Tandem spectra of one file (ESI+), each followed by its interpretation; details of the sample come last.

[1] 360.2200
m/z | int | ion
67.055 | 13 | C5H7+
81.070 | 42 | C6H9+
91.054 | 14 | C7H7+
93.070 | 17 | C7H9+
95.086 | 63 | C7H11+
105.070 | 12 | C8H9+
109.101 | 25 | C8H13+
119.086 | 16 | C9H11+
121.065 | 12 | C8H9O+
121.102 | 22 | C9H13+
131.086 | 21 | C10H11+
133.101 | 16 | C10H13+
135.117 | 16 | C10H15+
137.096 | 7 | C9H13O+
145.101 | 22 | C11H13+
147.117 | 7 | C11H15+
149.096 | 16 | C10H13O+
159.117 | 15 | C12H15+
161.132 | 7 | C12H17+
163.112 | 17 | C11H15O+
187.149 | 25 | C14H19+
201.164 | 20 | C15H21+
211.148 | 27 | C16H19+
219.175 | 13 | C15H23O+
223.170 | 29 | C14H23O2+
229.159 | 23 | C16H21O+
237.184 | 32 | C15H25O2+
247.169 | 100 | C16H23O2+
248.173 | 14 | 
265.180 | 15 | C16H25O3+ (loss of C2H9NOS)
279.140 | 22 | C16H23O2S+ (loss of C2H11NO2)
297.150 | 12 | C16H25O3S+ (loss of C2H9NO)
325.182 | 23 | C18H29O3S+ (loss of H2O + NH3)
343.194 | 63 | C18H31O4S+ (loss of NH3)
344.196 | 13 | 
360.219 | 28 | C18H34NO4S+ (precursor)
Call: Ion formula probably C18H34NO4S+. (p = 0.76). tR 3.7 min.

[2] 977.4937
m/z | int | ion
159.117 | 4 | 
213.164 | 5 | C16H21+
245.154 | 2 | 
337.253 | 4 | C24H33O+
355.263 | 100 | C24H35O2+
356.267 | 18 | 
373.274 | 77 | C24H37O3+
374.277 | 13 | 
Call: Composition C48H81O16S2+; not identified further. Class: Steroids and steroid derivatives. (p = 1.00). tR 3.7 min.
Candidates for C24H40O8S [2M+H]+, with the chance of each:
  0.13 Cholic acid 3-sulfate, CC(CCC(=O)O)C1CCC2C3C(O)CC4CC(OS(=O)(=O)O)CCC4(C)C3CC(O)C12C
  0.87 other

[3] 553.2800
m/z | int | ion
72.081 | 3 | 
81.070 | 6 | C6H9+
83.050 | 4 | 
92.078 | 4 | 
93.070 | 6 | C7H9+
95.086 | 14 | C7H11+
105.070 | 6 | C8H9+
107.086 | 7 | C8H11+
109.101 | 13 | C8H13+
119.086 | 6 | C9H11+
121.101 | 13 | C9H13+
123.080 | 3 | 
123.117 | 5 | C9H15+
125.096 | 5 | C8H13O+
126.022 | 7 | 
127.112 | 6 | C8H15O+
133.101 | 13 | C10H13+
140.068 | 17 | 
143.107 | 5 | C8H15O2+
145.101 | 5 | C11H13+
147.117 | 11 | C11H15+
149.096 | 4 | 
157.102 | 5 | C12H13+
159.117 | 7 | C12H15+
161.132 | 6 | C12H17+
173.132 | 7 | C13H17+
185.133 | 4 | C14H17+
215.180 | 4 | 
223.111 | 4 | 
399.322 | 5 | C25H44NaO2+
455.313 | 76 | C27H44NaO4+ (loss of H2O4S)
456.317 | 25 | 
472.311 | 4 | 
473.324 | 100 | C27H46NaO5+ (loss of SO3)
474.329 | 32 | 
513.318 | 13 | 
Call: Likely formula C27H46O8S ([M+Na]+, ion C27H46NaO8S+). Class: Steroids and steroid derivatives. (p = 0.93). tR 3.8 min.

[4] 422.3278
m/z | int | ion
69.070 | 5 | C5H9+
81.070 | 15 | C6H9+
93.070 | 7 | C7H9+
95.085 | 7 | C7H11+
105.070 | 6 | C8H9+
107.086 | 14 | C8H11+
109.101 | 14 | C8H13+
111.081 | 4 | 
119.086 | 8 | C9H11+
121.101 | 7 | C9H13+
123.117 | 5 | C9H15+
133.102 | 6 | C10H13+
135.117 | 6 | C10H15+
145.101 | 19 | C11H13+
147.117 | 8 | C11H15+
159.117 | 7 | C12H15+
161.132 | 6 | C12H17+
173.133 | 7 | C13H17+
175.149 | 4 | C13H19+
185.133 | 4 | 
199.147 | 6 | 
201.128 | 5 | 
211.149 | 4 | 
213.164 | 8 | C16H21+
215.180 | 5 | C16H23+
241.196 | 4 | 
255.211 | 5 | 
273.182 | 6 | 
319.955 | 4 | 
333.216 | 4 | 
369.241 | 12 | 
369.279 | 100 | C25H37O2+ (loss of 2 H2O + NH3)
370.282 | 26 | 
382.156 | 4 | 
386.236 | 5 | 
387.290 | 28 | C25H39O3+ (loss of H2O + NH3)
Call: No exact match. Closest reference: ChenoDeoxyCholic acid, CC(CCC(=O)O)C1CCC2C3C(O)CC4CC(O)CCC4(C)C3CCC12C ([M+NH4]+ 410.3265), shifted by +12.0000 (+C). Formula C25H40O4, [M+NH4]+. The link is tentative. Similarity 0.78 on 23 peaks. tR 4.0 min.

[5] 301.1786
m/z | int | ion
55.055 | 2 | 
69.071 | 3 | 
79.055 | 3 | 
89.060 | 11 | 
93.069 | 4 | 
95.085 | 5 | C7H11+
107.086 | 4 | 
109.102 | 4 | 
118.130 | 2 | 
124.002 | 3 | 
125.096 | 3 | 
133.086 | 3 | 
135.080 | 3 | 
137.096 | 4 | 
149.096 | 6 | C10H13O+
165.091 | 100 | C10H13O2+
166.094 | 5 | 
184.837 | 3 | 
203.107 | 22 | C13H15O2+ (loss of C6H10O)
222.822 | 3 | 
261.185 | 6 | 
283.168 | 28 | C19H23O2+ (loss of H2O)
301.179 | 30 | C19H25O3+ (precursor)
Call: Composition C19H25O3+; not identified further. (p = 0.99). tR 4.3 min.

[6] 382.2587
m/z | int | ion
67.055 | 3 | 
69.070 | 6 | C5H9+
81.070 | 14 | C6H9+
87.044 | 5 | C4H7O2+
93.070 | 6 | C7H9+
95.085 | 18 | C7H11+
105.070 | 4 | 
107.085 | 6 | C8H11+
109.101 | 21 | C8H13+
119.086 | 4 | 
121.101 | 10 | C9H13+
123.116 | 3 | 
125.096 | 6 | C8H13O+
131.085 | 5 | C10H11+
133.101 | 6 | C10H13+
135.117 | 11 | C10H15+
145.102 | 10 | C11H13+
147.116 | 5 | C11H15+
149.096 | 14 | C10H13O+
149.133 | 5 | C11H17+
159.117 | 10 | C12H15+
165.091 | 93 | C10H13O2+
166.094 | 11 | 
177.091 | 12 | C11H13O2+
201.163 | 6 | C15H21+
203.106 | 22 | C13H15O2+
203.179 | 4 | 
227.180 | 4 | 
283.169 | 26 | C19H23O2+ (loss of C2H13NO3)
284.171 | 4 | 
291.159 | 5 | 
301.179 | 70 | C19H25O3+ (loss of C2H11NO2)
302.183 | 10 | 
319.190 | 100 | C19H27O4+ (loss of C2H9NO)
320.193 | 28 | 
365.320 | 23 | 
Call: Likely formula C21H32O5 ([M+NH4]+, ion C21H36NO5+). Class: Benzopyrans. (p = 0.97). tR 4.3 min.

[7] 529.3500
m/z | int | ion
66.941 | 2 | 
81.070 | 3 | C6H9+
107.086 | 4 | C8H11+
109.101 | 5 | C8H13+
133.101 | 3 | C10H13+
140.069 | 3 | 
149.133 | 3 | C11H17+
161.878 | 3 | 
201.164 | 5 | C15H21+
395.296 | 13 | C27H39O2+
511.343 | 4 | C32H47O5+ (loss of H2O)
529.352 | 100 | C32H49O6+ (precursor)
Call: Formula only (level 4): ion C32H49O6+; adduct uncertain. tR 4.4 min.

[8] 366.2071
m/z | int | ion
75.027 | 91 | C3H7S+
81.070 | 13 | C6H9+
83.085 | 7 | C6H11+
92.053 | 32 | C3H10NS+
95.085 | 16 | C7H11+
96.008 | 7 | C4H2NO2+
107.086 | 8 | C8H11+
109.101 | 8 | C8H13+
113.058 | 6 | 
119.085 | 7 | C9H11+
123.117 | 7 | C9H15+
137.060 | 31 | C8H9O2+
139.112 | 8 | C9H15O+
159.117 | 8 | C12H15+
163.075 | 8 | C10H11O2+
177.091 | 100 | C11H13O2+
178.094 | 8 | 
180.102 | 8 | C10H14NO2+
191.106 | 10 | C12H15O2+
230.158 | 28 | C12H24NOS+
231.160 | 8 | 
257.154 | 15 | C17H21O2+
335.090 | 9 | 
347.124 | 7 | 
366.210 | 13 | C20H32NO3S+ (precursor)
Call: Likely formula C20H31NO3S ([M+H]+, ion C20H32NO3S+). (p = 0.95). tR 4.5 min.
Candidates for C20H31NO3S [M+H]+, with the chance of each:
  0.16 CSCCNC(=O)C(C)CCCC1(C)CCc2cc(O)cc(C)c2O1 (in silico)
  0.84 other

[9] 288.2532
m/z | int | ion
55.055 | 17 | C4H7+
69.070 | 9 | C5H9+
81.070 | 8 | C6H9+
83.086 | 54 | C6H11+
90.977 | 37 | 
91.928 | 3 | 
93.070 | 3 | 
95.086 | 12 | C7H11+
100.112 | 29 | C6H14N+
107.086 | 5 | C8H11+
109.101 | 3 | 
118.123 | 100 | C6H16NO+
119.127 | 3 | 
121.101 | 3 | 
123.117 | 2 | 
124.087 | 4 | 
133.101 | 2 | 
135.117 | 9 | C10H15+
144.102 | 13 | C7H14NO2+
147.116 | 7 | C11H15+
149.133 | 3 | 
153.128 | 3 | 
220.935 | 11 | 
252.230 | 3 | 
270.242 | 29 | C16H32NO2+ (loss of H2O)
271.247 | 4 | 
288.253 | 31 | C16H34NO3+ (precursor)
Call: Likely formula C16H33NO3 ([M+H]+, ion C16H34NO3+). Class: Fatty Acyls. (p = 0.97). tR 4.5 min.

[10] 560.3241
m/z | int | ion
69.070 | 3 | 
81.070 | 3 | 
95.085 | 8 | C7H11+
107.086 | 7 | C8H11+
109.101 | 8 | C8H13+
119.086 | 3 | 
121.101 | 8 | C9H13+
123.117 | 4 | C9H15+
133.102 | 3 | 
135.117 | 3 | 
145.101 | 9 | C11H13+
147.118 | 3 | 
159.116 | 4 | 
161.133 | 4 | C12H17+
163.149 | 4 | 
173.132 | 8 | C13H17+
175.149 | 3 | 
187.148 | 3 | 
201.164 | 4 | 
213.165 | 3 | 
215.144 | 3 | 
253.194 | 4 | 
267.173 | 3 | 
269.190 | 12 | C19H25O+
381.318 | 3 | 
391.299 | 4 | 
409.310 | 52 | 
410.314 | 12 | 
423.326 | 12 | 
425.304 | 3 | 
426.308 | 11 | C20H44NO8+
427.321 | 100 | C25H47O3S+
428.324 | 33 | 
479.358 | 3 | 
480.368 | 30 | C28H50NO5+ (loss of SO3)
481.370 | 9 | 
Call: Composition C28H50NO8S+; not identified further. Class: Steroids and steroid derivatives. (p = 0.94). tR 4.5 min.

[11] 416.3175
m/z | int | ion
69.070 | 6 | C5H9+
81.070 | 29 | C6H9+
85.065 | 6 | C5H9O+
91.054 | 6 | C7H7+
93.070 | 13 | C7H9+
95.085 | 27 | C7H11+
105.070 | 8 | C8H9+
107.086 | 23 | C8H11+
109.102 | 35 | C8H13+
119.086 | 17 | C9H11+
121.101 | 27 | C9H13+
123.117 | 8 | C9H15+
133.101 | 22 | C10H13+
135.117 | 54 | C10H15+
145.101 | 6 | C11H13+
147.117 | 32 | C11H15+
149.133 | 22 | C11H17+
159.117 | 19 | C12H15+
161.133 | 37 | C12H17+
163.148 | 7 | C12H19+
173.133 | 8 | C13H17+
175.149 | 20 | C13H19+
195.138 | 7 | C12H19O2+
201.164 | 18 | C15H21+
203.179 | 7 | C15H23+
215.180 | 6 | C16H23+
221.154 | 14 | C14H21O2+
235.169 | 13 | C15H23O2+
247.168 | 12 | C16H23O2+
321.260 | 12 | 
339.269 | 16 | C24H35O+ (loss of C2H7NO2)
340.271 | 6 | 
357.279 | 100 | C24H37O2+ (loss of C2H5NO)
358.284 | 33 | 
397.311 | 25 | 
398.314 | 15 | 
Call: Composition C26H42NO3+; not identified further. Class: Steroids and steroid derivatives. (p = 0.96). tR 4.7 min.

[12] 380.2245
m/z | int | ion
56.895 | 6 | 
57.070 | 8 | C4H9+
69.070 | 13 | C5H9+
75.027 | 76 | C3H7S+
81.070 | 30 | C6H9+
92.053 | 33 | C3H10NS+
95.085 | 12 | C7H11+
105.862 | 7 | 
109.101 | 10 | C8H13+
111.117 | 10 | C8H15+
121.101 | 14 | C9H13+
129.048 | 7 | 
139.112 | 11 | C9H15O+
145.042 | 11 | 
151.076 | 100 | C9H11O2+
156.118 | 8 | 
157.995 | 7 | 
191.107 | 44 | C12H15O2+
194.154 | 10 | C12H20NO+
230.157 | 74 | C12H24NOS+
242.156 | 8 | C13H24NOS+
271.168 | 12 | C18H23O2+
363.304 | 7 | 
380.229 | 13 | C21H34NO3S+ (precursor)
Call: Likely formula C21H33NO3S ([M+H]+, ion C21H34NO3S+). Class: Benzopyrans. (p = 0.96). tR 4.8 min.
Candidates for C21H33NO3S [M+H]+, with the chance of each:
  0.21 CSCCNC(=O)C(C)CCCC1(C)CCc2cc(O)c(C)c(C)c2O1 (in silico)
  0.79 other

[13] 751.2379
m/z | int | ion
105.070 | 9 | C8H9+
133.065 | 21 | C9H9O+
147.044 | 32 | C9H7O2+
161.060 | 100 | C10H9O2+
162.063 | 8 | 
176.045 | 10 | 
177.053 | 7 | C8H10NaO3+
184.050 | 24 | C10H9NaO2+•
191.071 | 7 | C11H11O3+
193.086 | 21 | C11H13O3+
214.768 | 5 | 
215.068 | 46 | C11H12NaO3+
231.062 | 24 | C11H12NaO4+
395.110 | 21 | 
629.508 | 5 | 
662.154 | 5 | 
Call: Likely formula C40H40O13 ([M+Na]+, ion C40H40NaO13+). (p = 0.91). tR 4.8 min.

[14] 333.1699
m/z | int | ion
55.055 | 5 | C4H7+
57.070 | 5 | C4H9+
67.055 | 13 | C5H7+
71.086 | 7 | C5H11+
81.070 | 23 | C6H9+
83.086 | 7 | C6H11+
91.054 | 22 | C7H7+
92.058 | 6 | 
93.070 | 11 | C7H9+
95.085 | 27 | C7H11+
97.101 | 7 | C7H13+
99.081 | 6 | C6H11O+
107.085 | 7 | C8H11+
107.141 | 5 | 
109.101 | 13 | C8H13+
113.116 | 5 | 
119.085 | 5 | C9H11+
123.117 | 9 | C9H15+
125.096 | 6 | C8H13O+
135.117 | 7 | C10H15+
151.075 | 50 | C9H11O2+
165.091 | 9 | C10H13O2+
177.055 | 21 | C10H9O3+
195.065 | 29 | C10H11O4+
217.086 | 10 | C13H13O3+
235.097 | 7 | C13H15O4+ (loss of C6H10O)
240.267 | 8 | 
279.231 | 12 | 
297.184 | 10 | 
314.082 | 6 | 
315.160 | 23 | C19H23O4+ (loss of H2O)
333.169 | 100 | C19H25O5+ (precursor)
Call: Composition C19H25O5+; not identified further. (p = 0.99). tR 4.9 min.

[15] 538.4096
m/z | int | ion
59.061 | 7 | 
67.055 | 5 | C5H7+
69.070 | 17 | C5H9+
81.070 | 17 | C6H9+
83.086 | 6 | C6H11+
93.070 | 14 | C7H9+
95.086 | 19 | C7H11+
99.080 | 5 | C6H11O+
107.086 | 15 | C8H11+
109.101 | 39 | C8H13+
119.086 | 6 | C9H11+
121.101 | 22 | C9H13+
123.117 | 22 | C9H15+
135.117 | 16 | C10H15+
139.112 | 7 | C9H15O+
145.101 | 5 | C11H13+
147.117 | 14 | C11H15+
149.133 | 15 | C11H17+
151.076 | 6 | C9H11O2+
151.112 | 7 | C10H15O+
161.133 | 5 | C12H17+
165.091 | 100 | C10H13O2+
166.095 | 7 | 
173.132 | 6 | C13H17+
179.070 | 7 | C10H11O3+
189.165 | 8 | C14H21+
201.164 | 5 | C15H21+
203.106 | 5 | C13H15O2+
205.123 | 19 | C13H17O2+
213.164 | 6 | C16H21+
289.181 | 5 | C18H25O3+
439.323 | 27 | C29H43O3+ (loss of C2H13NO3)
440.322 | 5 | 
457.330 | 26 | C29H45O4+ (loss of C2H11NO2)
458.336 | 15 | C29H46O4+•
492.402 | 6 | C30H54NO4+ (loss of CH2O2)
Call: Ion formula probably C31H56NO6+. (p = 0.54). tR 5.1 min.

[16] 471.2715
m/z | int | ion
57.034 | 2 | 
57.070 | 13 | C4H9+
67.055 | 6 | C5H7+
69.070 | 8 | C5H9+
71.086 | 9 | C5H11+
81.070 | 11 | C6H9+
83.086 | 5 | C6H11+
85.029 | 3 | 
85.101 | 5 | C6H13+
89.060 | 4 | 
95.086 | 16 | C7H11+
97.101 | 6 | C7H13+
98.984 | 5 | H4O4P+
107.086 | 3 | 
109.101 | 9 | C8H13+
111.117 | 3 | 
121.101 | 2 | 
123.117 | 4 | C9H15+
135.117 | 4 | C10H15+
155.010 | 15 | C3H8O5P+
173.020 | 2 | 
201.164 | 3 | 
299.257 | 100 | C18H35O3+
300.261 | 22 | 
435.250 | 7 | C21H40O7P+ (loss of 2 H2O)
Call: [M+H]+ of LPG 15:0, C21H43O9P. (p = 0.91). tR 5.1 min.

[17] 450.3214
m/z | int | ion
60.081 | 6 | 
67.055 | 8 | C5H7+
69.070 | 10 | C5H9+
81.070 | 29 | C6H9+
85.028 | 28 | C4H5O2+
90.977 | 7 | 
93.070 | 19 | C7H9+
95.086 | 31 | C7H11+
105.070 | 7 | C8H9+
107.086 | 18 | C8H11+
109.101 | 23 | C8H13+
119.086 | 9 | C9H11+
121.101 | 18 | C9H13+
123.117 | 6 | C9H15+
131.086 | 6 | C10H11+
133.101 | 7 | C10H13+
135.117 | 9 | C10H15+
147.117 | 7 | C11H15+
151.111 | 9 | C10H15O+
159.117 | 9 | C12H15+
165.091 | 75 | C10H13O2+
166.095 | 8 | 
175.149 | 7 | C13H19+
185.133 | 7 | C14H17+
187.149 | 6 | C14H19+
189.164 | 8 | C14H21+
199.147 | 8 | C15H19+
203.107 | 27 | C13H15O2+
205.123 | 27 | C13H17O2+
359.223 | 8 | 
369.242 | 7 | C24H33O3+ (loss of C2H11NO2)
387.253 | 100 | C24H35O4+ (loss of C2H9NO)
388.256 | 23 | 
397.309 | 23 | 
398.317 | 6 | 
415.325 | 7 | 
Call: Composition C26H44NO5+; not identified further. (p = 0.98). tR 5.2 min.

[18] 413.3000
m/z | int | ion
57.070 | 3 | 
67.055 | 3 | 
69.070 | 4 | 
81.070 | 13 | C6H9+
83.086 | 3 | 
85.029 | 9 | C4H5O2+
91.054 | 2 | 
95.086 | 15 | C7H11+
97.101 | 4 | 
105.070 | 3 | 
107.086 | 10 | C8H11+
109.101 | 10 | C8H13+
116.034 | 19 | C4H6NO3+
119.086 | 5 | C9H11+
121.101 | 9 | C9H13+
123.117 | 3 | 
133.065 | 3 | 
133.101 | 4 | 
135.117 | 10 | C10H15+
145.061 | 100 | C5H9N2O3+
145.101 | 3 | 
147.117 | 2 | 
149.132 | 5 | C11H17+
161.132 | 9 | C12H17+
163.148 | 3 | 
185.133 | 2 | 
189.163 | 3 | 
280.101 | 2 | 
283.992 | 2 | 
371.160 | 15 | 
372.170 | 3 | 
395.292 | 15 | C22H39N2O4+ (loss of H2O)
396.297 | 3 | 
413.304 | 14 | C22H41N2O5+ (precursor)
Call: Ion formula probably C22H41N2O5+. Another ion of the same compound would help confirm this. (p = 0.57). tR 5.2 min.

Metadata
Source: Mus musculus
Acquired on: Q Exactive
Preparation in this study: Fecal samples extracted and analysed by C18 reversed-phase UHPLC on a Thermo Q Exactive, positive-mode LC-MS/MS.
Strain: C57BL/6N
Method: C18 RP UHPLC, Q Exactive, positive mode
Material: feces
Time: before sleep disruption
Treatment: control (no sleep disruption)
Latitude and longitude as deposited: 42.06 N, 87.67 W
Medium: high-fat diet
Title: ONR MouseStudy
Repository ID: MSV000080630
